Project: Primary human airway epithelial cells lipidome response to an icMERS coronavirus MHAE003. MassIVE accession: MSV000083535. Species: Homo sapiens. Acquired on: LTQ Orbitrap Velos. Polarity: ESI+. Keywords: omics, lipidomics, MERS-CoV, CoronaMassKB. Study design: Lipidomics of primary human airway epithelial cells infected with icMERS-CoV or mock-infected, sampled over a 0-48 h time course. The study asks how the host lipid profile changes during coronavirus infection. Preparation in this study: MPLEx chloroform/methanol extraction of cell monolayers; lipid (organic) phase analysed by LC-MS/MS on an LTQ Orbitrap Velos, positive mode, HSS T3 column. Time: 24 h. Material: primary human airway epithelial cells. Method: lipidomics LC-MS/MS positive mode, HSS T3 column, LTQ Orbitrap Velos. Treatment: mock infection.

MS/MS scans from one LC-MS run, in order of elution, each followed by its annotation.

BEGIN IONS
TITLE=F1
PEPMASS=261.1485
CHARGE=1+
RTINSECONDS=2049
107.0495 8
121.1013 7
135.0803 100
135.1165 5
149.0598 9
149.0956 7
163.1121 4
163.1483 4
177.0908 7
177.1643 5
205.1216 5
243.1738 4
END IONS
Ion formula C16H21O3+; adduct and structure open. Confidence 0.99.
Peaks:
- 205.1216 = C13H17O2+ loss of C3H4O
- 177.1643 = C13H21+ loss of C3O3
- 177.0908 = C11H13O2+ loss of C5H8O
- 163.1483 = C12H19+ loss of C4H2O3
- 163.1121 = C11H15O+ loss of C5H6O2
- 149.0956 = C10H13O+
- 149.0598 = C9H9O2+
- 135.1165 = C10H15+
- 135.0803 = C9H11O+
- 121.1013 = C9H13+
- 107.0495 = C7H7O+

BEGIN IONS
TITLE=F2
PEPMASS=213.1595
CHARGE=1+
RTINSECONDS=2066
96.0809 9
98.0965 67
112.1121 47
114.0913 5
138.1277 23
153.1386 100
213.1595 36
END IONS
C11H21N2O2+; most likely C11H20N2O2 as [M+H]+. No structure assigned. Confidence 0.90.
Peaks:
- 213.1595 = precursor
- 153.1386 = C9H17N2+ loss of C2H4O2
- 138.1277 = C9H16N+ loss of C2H5NO2
- 114.0913 = C6H12NO+ loss of C5H9NO
- 112.1121 = C7H14N+
- 98.0965 = C6H12N+
- 96.0809 = C6H10N+

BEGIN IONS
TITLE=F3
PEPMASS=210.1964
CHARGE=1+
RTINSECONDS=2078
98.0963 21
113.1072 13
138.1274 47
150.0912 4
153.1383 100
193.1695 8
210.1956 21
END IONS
C12H24N3+; most likely C12H23N3 as [M+H]+. No structure assigned. Confidence 0.85.
Peaks:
- 210.1956 = precursor
- 193.1695 = C12H21N2+ loss of NH3
- 153.1383 = C9H17N2+ loss of C3H7N
- 138.1274 = C9H16N+ loss of C3H8N2
- 113.1072 = C6H13N2+ loss of C6H11N
- 98.0963 = C6H12N+

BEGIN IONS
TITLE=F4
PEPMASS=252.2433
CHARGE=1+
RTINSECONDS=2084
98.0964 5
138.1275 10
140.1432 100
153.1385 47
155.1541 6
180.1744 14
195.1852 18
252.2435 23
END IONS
C15H30N3+; most likely C15H29N3 as [M+H]+. No structure assigned. Confidence 0.98.
Peaks:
- 252.2435 = precursor
- 195.1852 = C12H23N2+ loss of C3H7N
- 180.1744 = C12H22N+ loss of C3H8N2
- 155.1541 = C9H19N2+ loss of C6H11N
- 153.1385 = C9H17N2+ loss of C6H13N
- 140.1432 = C9H18N+
- 138.1275 = C9H16N+
- 98.0964 = C6H12N+

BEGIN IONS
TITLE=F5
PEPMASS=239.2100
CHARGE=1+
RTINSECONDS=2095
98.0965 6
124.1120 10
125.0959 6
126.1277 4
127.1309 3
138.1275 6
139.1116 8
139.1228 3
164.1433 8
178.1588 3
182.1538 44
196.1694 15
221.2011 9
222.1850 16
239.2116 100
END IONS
Ion formula C14H27N2O+; adduct and structure open. Confidence 0.95.
Peaks:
- 239.2116 = precursor
- 222.1850 = C14H24NO+ loss of NH3
- 221.2011 = C14H25N2+ loss of H2O
- 196.1694 = C12H22NO+ loss of C2H5N
- 182.1538 = C11H20NO+ loss of C3H7N
- 178.1588 = C12H20N+ loss of C2H7NO
- 164.1433 = C11H18N+ loss of C3H9NO
- 139.1228 = C8H15N2+
- 139.1116 = C9H15O+
- 138.1275 = C9H16N+
- 126.1277 = C8H16N+
- 125.0959 = C8H13O+
- 124.1120 = C8H14N+
- 98.0965 = C6H12N+

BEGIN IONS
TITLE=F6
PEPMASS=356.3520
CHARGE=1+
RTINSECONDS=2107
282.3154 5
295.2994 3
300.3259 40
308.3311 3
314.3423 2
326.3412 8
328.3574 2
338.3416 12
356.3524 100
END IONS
C22H46NO2+; most likely C22H45NO2 as [M+H]+. No structure assigned. Confidence 0.90.
Peaks:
- 356.3524 = precursor
- 338.3416 = C22H44NO+ loss of H2O
- 328.3574 = C21H46NO+ loss of CO
- 326.3412 = C21H44NO+ loss of CH2O
- 314.3423 = C20H44NO+ loss of C2H2O
- 308.3311 = C21H42N+ loss of CH4O2
- 300.3259 = C19H42NO+ loss of C3H4O
- 295.2994 = C20H39O+ loss of C2H7NO
- 282.3154 = C19H40N+ loss of C3H6O2

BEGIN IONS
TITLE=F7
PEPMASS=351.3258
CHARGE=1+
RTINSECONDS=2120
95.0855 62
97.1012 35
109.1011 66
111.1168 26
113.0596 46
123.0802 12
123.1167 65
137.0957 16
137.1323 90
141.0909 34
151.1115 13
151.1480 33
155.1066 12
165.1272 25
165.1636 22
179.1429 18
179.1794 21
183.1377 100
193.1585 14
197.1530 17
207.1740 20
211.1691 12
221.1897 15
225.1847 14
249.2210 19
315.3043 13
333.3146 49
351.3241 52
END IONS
Ion formula C23H43O2+; adduct and structure open. Confidence 0.98.
Peaks:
- 351.3241 = precursor
- 333.3146 = C23H41O+ loss of H2O
- 315.3043 = C23H39+ loss of 2 H2O
- 249.2210 = C17H29O+
- 225.1847 = C14H25O2+
- 221.1897 = C15H25O+
- 211.1691 = C13H23O2+
- 207.1740 = C14H23O+
- 197.1530 = C12H21O2+
- 193.1585 = C13H21O+
- 183.1377 = C11H19O2+
- 179.1794 = C13H23+
- 179.1429 = C12H19O+
- 165.1636 = C12H21+
- 165.1272 = C11H17O+
- 155.1066 = C9H15O2+
- 151.1480 = C11H19+
- 151.1115 = C10H15O+
- 141.0909 = C8H13O2+
- 137.1323 = C10H17+
- 137.0957 = C9H13O+
- 123.1167 = C9H15+
- 123.0802 = C8H11O+
- 113.0596 = C6H9O2+
- 111.1168 = C8H15+
- 109.1011 = C8H13+
- 97.1012 = C7H13+
- 95.0855 = C7H11+

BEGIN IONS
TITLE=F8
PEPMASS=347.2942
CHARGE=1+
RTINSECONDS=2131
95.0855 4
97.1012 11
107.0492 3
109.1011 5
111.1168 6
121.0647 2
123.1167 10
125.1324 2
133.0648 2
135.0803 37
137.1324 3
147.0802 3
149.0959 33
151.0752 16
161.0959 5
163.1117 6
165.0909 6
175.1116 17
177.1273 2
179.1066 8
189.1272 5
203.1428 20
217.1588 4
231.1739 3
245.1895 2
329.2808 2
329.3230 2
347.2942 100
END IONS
Ion formula C23H39O2+; adduct and structure open. Confidence 0.93.
Peaks:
- 347.2942 = precursor
- 245.1895 = C17H25O+
- 231.1739 = C16H23O+
- 217.1588 = C15H21O+
- 203.1428 = C14H19O+
- 189.1272 = C13H17O+
- 179.1066 = C11H15O2+
- 177.1273 = C12H17O+
- 175.1116 = C12H15O+
- 165.0909 = C10H13O2+
- 163.1117 = C11H15O+
- 161.0959 = C11H13O+
- 151.0752 = C9H11O2+
- 149.0959 = C10H13O+
- 147.0802 = C10H11O+
- 137.1324 = C10H17+
- 135.0803 = C9H11O+
- 133.0648 = C9H9O+
- 125.1324 = C9H17+
- 123.1167 = C9H15+
- 121.0647 = C8H9O+
- 111.1168 = C8H15+
- 109.1011 = C8H13+
- 107.0492 = C7H7O+
- 97.1012 = C7H13+
- 95.0855 = C7H11+

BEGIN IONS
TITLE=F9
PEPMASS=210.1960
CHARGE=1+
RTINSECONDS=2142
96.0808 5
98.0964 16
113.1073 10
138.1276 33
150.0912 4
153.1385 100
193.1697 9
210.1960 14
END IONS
C12H24N3+; most likely C12H23N3 as [M+H]+. No structure assigned. Confidence 0.85.
Peaks:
- 210.1960 = precursor
- 193.1697 = C12H21N2+ loss of NH3
- 153.1385 = C9H17N2+ loss of C3H7N
- 138.1276 = C9H16N+ loss of C3H8N2
- 113.1073 = C6H13N2+ loss of C6H11N
- 98.0964 = C6H12N+
- 96.0808 = C6H10N+

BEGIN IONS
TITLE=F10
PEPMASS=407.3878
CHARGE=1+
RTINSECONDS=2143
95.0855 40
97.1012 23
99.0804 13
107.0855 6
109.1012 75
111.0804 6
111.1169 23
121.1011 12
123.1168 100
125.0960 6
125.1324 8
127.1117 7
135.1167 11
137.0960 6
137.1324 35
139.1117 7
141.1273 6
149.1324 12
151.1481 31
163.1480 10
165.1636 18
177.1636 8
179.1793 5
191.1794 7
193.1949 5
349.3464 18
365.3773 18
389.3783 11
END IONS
C27H51O2+; most likely C27H50O2 as [M+H]+. No structure assigned. Confidence 0.91.
Peaks:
- 389.3783 = C27H49O+ loss of H2O
- 365.3773 = C25H49O+ loss of C2H2O
- 349.3464 = C24H45O+ loss of C3H6O
- 193.1949 = C14H25+
- 191.1794 = C14H23+
- 179.1793 = C13H23+
- 177.1636 = C13H21+
- 165.1636 = C12H21+
- 163.1480 = C12H19+
- 151.1481 = C11H19+
- 149.1324 = C11H17+
- 141.1273 = C9H17O+
- 139.1117 = C9H15O+
- 137.1324 = C10H17+
- 137.0960 = C9H13O+
- 135.1167 = C10H15+
- 127.1117 = C8H15O+
- 125.1324 = C9H17+
- 125.0960 = C8H13O+
- 123.1168 = C9H15+
- 121.1011 = C9H13+
- 111.1169 = C8H15+
- 111.0804 = C7H11O+
- 109.1012 = C8H13+
- 107.0855 = C8H11+
- 99.0804 = C6H11O+
- 97.1012 = C7H13+
- 95.0855 = C7H11+

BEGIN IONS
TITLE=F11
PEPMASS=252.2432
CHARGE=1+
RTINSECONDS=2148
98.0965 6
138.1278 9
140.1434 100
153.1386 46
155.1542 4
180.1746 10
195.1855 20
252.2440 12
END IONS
C15H30N3+; most likely C15H29N3 as [M+H]+. No structure assigned. Confidence 0.98.
Peaks:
- 252.2440 = precursor
- 195.1855 = C12H23N2+ loss of C3H7N
- 180.1746 = C12H22N+ loss of C3H8N2
- 155.1542 = C9H19N2+ loss of C6H11N
- 153.1386 = C9H17N2+ loss of C6H13N
- 140.1434 = C9H18N+
- 138.1278 = C9H16N+
- 98.0965 = C6H12N+

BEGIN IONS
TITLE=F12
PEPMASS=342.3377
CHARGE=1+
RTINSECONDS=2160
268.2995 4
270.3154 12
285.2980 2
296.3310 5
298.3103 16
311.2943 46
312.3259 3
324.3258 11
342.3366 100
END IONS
C21H44NO2+; most likely C21H43NO2 as [M+H]+. No structure assigned. Likely class: Fatty Acyls. Confidence 0.98.
Peaks:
- 342.3366 = precursor
- 324.3258 = C21H42NO+ loss of H2O
- 312.3259 = C20H42NO+ loss of CH2O
- 311.2943 = C20H39O2+ loss of CH5N
- 298.3103 = C19H40NO+ loss of C2H4O
- 296.3310 = C20H42N+ loss of CH2O2
- 270.3154 = C18H40N+ loss of C3H4O2
- 268.2995 = C18H38N+ loss of C3H6O2

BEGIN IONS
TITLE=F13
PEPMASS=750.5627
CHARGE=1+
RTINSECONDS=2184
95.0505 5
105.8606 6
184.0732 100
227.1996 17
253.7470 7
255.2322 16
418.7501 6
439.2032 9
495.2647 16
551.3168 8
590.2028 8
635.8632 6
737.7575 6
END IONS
Ion formula C40H81NO9P+; adduct and structure open. Likely class: Glycerophospholipids. Confidence 0.94.
Peaks:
- 255.2322 = C16H31O2+
- 227.1996 = C14H27O2+
- 184.0732 = C5H15NO4P+

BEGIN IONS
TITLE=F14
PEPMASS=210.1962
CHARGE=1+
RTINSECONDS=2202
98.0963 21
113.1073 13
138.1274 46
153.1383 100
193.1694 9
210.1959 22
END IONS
C12H24N3+; most likely C12H23N3 as [M+H]+. No structure assigned. Confidence 0.85.
Peaks:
- 210.1959 = precursor
- 193.1694 = C12H21N2+ loss of NH3
- 153.1383 = C9H17N2+ loss of C3H7N
- 138.1274 = C9H16N+ loss of C3H8N2
- 113.1073 = C6H13N2+ loss of C6H11N
- 98.0963 = C6H12N+

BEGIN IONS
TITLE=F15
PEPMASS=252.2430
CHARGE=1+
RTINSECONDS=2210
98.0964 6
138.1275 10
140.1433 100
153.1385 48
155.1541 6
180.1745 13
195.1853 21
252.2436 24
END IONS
C15H30N3+; most likely C15H29N3 as [M+H]+. No structure assigned. Confidence 0.98.
Peaks:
- 252.2436 = precursor
- 195.1853 = C12H23N2+ loss of C3H7N
- 180.1745 = C12H22N+ loss of C3H8N2
- 155.1541 = C9H19N2+ loss of C6H11N
- 153.1385 = C9H17N2+ loss of C6H13N
- 140.1433 = C9H18N+
- 138.1275 = C9H16N+
- 98.0964 = C6H12N+

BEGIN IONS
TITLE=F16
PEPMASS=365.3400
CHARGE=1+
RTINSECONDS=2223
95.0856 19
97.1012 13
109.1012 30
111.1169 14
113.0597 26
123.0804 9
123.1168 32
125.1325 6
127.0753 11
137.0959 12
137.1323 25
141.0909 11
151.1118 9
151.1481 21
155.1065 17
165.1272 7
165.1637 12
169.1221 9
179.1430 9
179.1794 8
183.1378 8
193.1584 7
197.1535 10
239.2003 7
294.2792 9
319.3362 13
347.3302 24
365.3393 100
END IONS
Ion formula C24H45O2+; adduct and structure open. Confidence 0.96.
Peaks:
- 365.3393 = precursor
- 347.3302 = C24H43O+ loss of H2O
- 319.3362 = C23H43+ loss of CH2O2
- 239.2003 = C15H27O2+
- 197.1535 = C12H21O2+
- 193.1584 = C13H21O+
- 183.1378 = C11H19O2+
- 179.1794 = C13H23+
- 179.1430 = C12H19O+
- 169.1221 = C10H17O2+
- 165.1637 = C12H21+
- 165.1272 = C11H17O+
- 155.1065 = C9H15O2+
- 151.1481 = C11H19+
- 151.1118 = C10H15O+
- 141.0909 = C8H13O2+
- 137.1323 = C10H17+
- 137.0959 = C9H13O+
- 127.0753 = C7H11O2+
- 125.1325 = C9H17+
- 123.1168 = C9H15+
- 123.0804 = C8H11O+
- 113.0597 = C6H9O2+
- 111.1169 = C8H15+
- 109.1012 = C8H13+
- 97.1012 = C7H13+
- 95.0856 = C7H11+

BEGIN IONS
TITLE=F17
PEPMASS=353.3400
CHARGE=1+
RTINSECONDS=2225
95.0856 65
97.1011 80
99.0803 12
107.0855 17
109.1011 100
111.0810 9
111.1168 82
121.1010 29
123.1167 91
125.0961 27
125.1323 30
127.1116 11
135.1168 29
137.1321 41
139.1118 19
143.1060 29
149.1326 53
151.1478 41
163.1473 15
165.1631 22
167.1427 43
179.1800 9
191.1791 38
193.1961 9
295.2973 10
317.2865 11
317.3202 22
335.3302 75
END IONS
C23H45O2+; most likely C23H44O2 as [M+H]+. No structure assigned. Confidence 0.90.
Peaks:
- 335.3302 = C23H43O+ loss of H2O
- 317.3202 = C23H41+ loss of 2 H2O
- 193.1961 = C14H25+
- 191.1791 = C14H23+
- 179.1800 = C13H23+
- 167.1427 = C11H19O+
- 165.1631 = C12H21+
- 163.1473 = C12H19+
- 151.1478 = C11H19+
- 149.1326 = C11H17+
- 143.1060 = C8H15O2+
- 139.1118 = C9H15O+
- 137.1321 = C10H17+
- 135.1168 = C10H15+
- 127.1116 = C8H15O+
- 125.1323 = C9H17+
- 125.0961 = C8H13O+
- 123.1167 = C9H15+
- 121.1010 = C9H13+
- 111.1168 = C8H15+
- 111.0810 = C7H11O+
- 109.1011 = C8H13+
- 107.0855 = C8H11+
- 99.0803 = C6H11O+
- 97.1011 = C7H13+
- 95.0856 = C7H11+

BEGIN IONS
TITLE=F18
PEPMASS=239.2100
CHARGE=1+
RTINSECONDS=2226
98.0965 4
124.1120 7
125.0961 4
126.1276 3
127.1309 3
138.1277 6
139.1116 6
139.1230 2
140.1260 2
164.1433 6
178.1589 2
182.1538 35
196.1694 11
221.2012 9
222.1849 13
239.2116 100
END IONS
Ion formula C14H27N2O+; adduct and structure open. Confidence 0.95.
Peaks:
- 239.2116 = precursor
- 222.1849 = C14H24NO+ loss of NH3
- 221.2012 = C14H25N2+ loss of H2O
- 196.1694 = C12H22NO+ loss of C2H5N
- 182.1538 = C11H20NO+ loss of C3H7N
- 178.1589 = C12H20N+ loss of C2H7NO
- 164.1433 = C11H18N+ loss of C3H9NO
- 139.1230 = C8H15N2+
- 139.1116 = C9H15O+
- 138.1277 = C9H16N+
- 126.1276 = C8H16N+
- 125.0961 = C8H13O+
- 124.1120 = C8H14N+
- 98.0965 = C6H12N+

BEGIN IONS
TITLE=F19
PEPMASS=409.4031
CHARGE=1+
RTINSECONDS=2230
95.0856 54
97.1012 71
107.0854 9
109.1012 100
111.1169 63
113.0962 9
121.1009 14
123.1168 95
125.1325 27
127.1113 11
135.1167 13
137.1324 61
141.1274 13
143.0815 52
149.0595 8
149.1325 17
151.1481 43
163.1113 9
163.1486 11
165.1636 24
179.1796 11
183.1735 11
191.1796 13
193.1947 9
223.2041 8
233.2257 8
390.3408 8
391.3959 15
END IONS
C27H53O2+; most likely C27H52O2 as [M+H]+. No structure assigned. Confidence 0.93.
Peaks:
- 223.2041 = C15H27O+
- 193.1947 = C14H25+
- 191.1796 = C14H23+
- 183.1735 = C12H23O+
- 179.1796 = C13H23+
- 165.1636 = C12H21+
- 163.1486 = C12H19+
- 151.1481 = C11H19+
- 149.1325 = C11H17+
- 141.1274 = C9H17O+
- 137.1324 = C10H17+
- 135.1167 = C10H15+
- 127.1113 = C8H15O+
- 125.1325 = C9H17+
- 123.1168 = C9H15+
- 121.1009 = C9H13+
- 113.0962 = C7H13O+
- 111.1169 = C8H15+
- 109.1012 = C8H13+
- 107.0854 = C8H11+
- 97.1012 = C7H13+
- 95.0856 = C7H11+

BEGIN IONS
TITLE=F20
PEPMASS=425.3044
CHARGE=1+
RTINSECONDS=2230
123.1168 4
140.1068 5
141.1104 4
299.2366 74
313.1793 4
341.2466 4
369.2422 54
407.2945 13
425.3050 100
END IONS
Ion formula C28H41O3+; adduct and structure open. Confidence 0.94.
Peaks:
- 425.3050 = precursor
- 407.2945 = C28H39O2+ loss of H2O
- 369.2422 = C24H33O3+ loss of C4H8
- 341.2466 = C23H33O2+ loss of C5H8O
- 313.1793 = C20H25O3+
- 299.2366 = C21H31O+
- 123.1168 = C9H15+

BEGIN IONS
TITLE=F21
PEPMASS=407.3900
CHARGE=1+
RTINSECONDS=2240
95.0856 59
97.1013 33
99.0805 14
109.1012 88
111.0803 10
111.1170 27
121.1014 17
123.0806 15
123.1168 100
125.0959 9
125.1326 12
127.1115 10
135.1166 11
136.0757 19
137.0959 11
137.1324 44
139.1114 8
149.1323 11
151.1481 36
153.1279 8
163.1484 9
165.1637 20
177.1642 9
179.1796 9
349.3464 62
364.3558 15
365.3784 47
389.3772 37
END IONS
C27H51O2+; most likely C27H50O2 as [M+H]+. No structure assigned. Confidence 0.90.
Peaks:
- 389.3772 = C27H49O+ loss of H2O
- 365.3784 = C25H49O+ loss of C2H2O
- 349.3464 = C24H45O+ loss of C3H6O
- 179.1796 = C13H23+
- 177.1642 = C13H21+
- 165.1637 = C12H21+
- 163.1484 = C12H19+
- 153.1279 = C10H17O+
- 151.1481 = C11H19+
- 149.1323 = C11H17+
- 139.1114 = C9H15O+
- 137.1324 = C10H17+
- 137.0959 = C9H13O+
- 135.1166 = C10H15+
- 127.1115 = C8H15O+
- 125.1326 = C9H17+
- 125.0959 = C8H13O+
- 123.1168 = C9H15+
- 123.0806 = C8H11O+
- 121.1014 = C9H13+
- 111.1170 = C8H15+
- 111.0803 = C7H11O+
- 109.1012 = C8H13+
- 99.0805 = C6H11O+
- 97.1013 = C7H13+
- 95.0856 = C7H11+

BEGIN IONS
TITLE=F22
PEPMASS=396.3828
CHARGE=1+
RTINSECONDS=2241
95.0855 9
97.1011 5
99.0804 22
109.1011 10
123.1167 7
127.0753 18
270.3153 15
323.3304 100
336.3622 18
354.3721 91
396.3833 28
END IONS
C25H50NO2+; most likely C25H49NO2 as [M+H]+. No structure assigned. Confidence 0.79.
Peaks:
- 396.3833 = precursor
- 354.3721 = C23H48NO+ loss of C2H2O
- 336.3622 = C23H46N+ loss of C2H4O2
- 323.3304 = C22H43O+ loss of C3H7NO
- 270.3153 = C18H40N+
- 127.0753 = C7H11O2+
- 123.1167 = C9H15+
- 109.1011 = C8H13+
- 99.0804 = C6H11O+
- 97.1011 = C7H13+
- 95.0855 = C7H11+
